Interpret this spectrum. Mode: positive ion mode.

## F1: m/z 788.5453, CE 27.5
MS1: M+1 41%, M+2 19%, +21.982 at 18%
strong (>30%): 603.536 [C39H71O4+] 95.086 [C7H11+]
medium (5-30%): 81.071 [C6H9+] 83.086 [C6H11+] 69.071 [C5H9+] 265.253 [C18H33O+] 146.982 109.102 [C8H13+] 97.102 [C7H13+] 121.102 [C9H13+]
ID: Ion C42H79NO10P+, likely [M+H]+ of C42H78NO10P; structure open. Likely class: Glycerophospholipids. (p = 0.98). It comes off at 575 s.

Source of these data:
Species: Homo sapiens
Mass spectrometer: Thermo Q Exactive Orbitrap
This injection: clinical group: healthy; material: adipose tissue; extract: acetonitrile phase (polar lipids); sample source: Abdominal WAT; extraction phase: ACN
Project: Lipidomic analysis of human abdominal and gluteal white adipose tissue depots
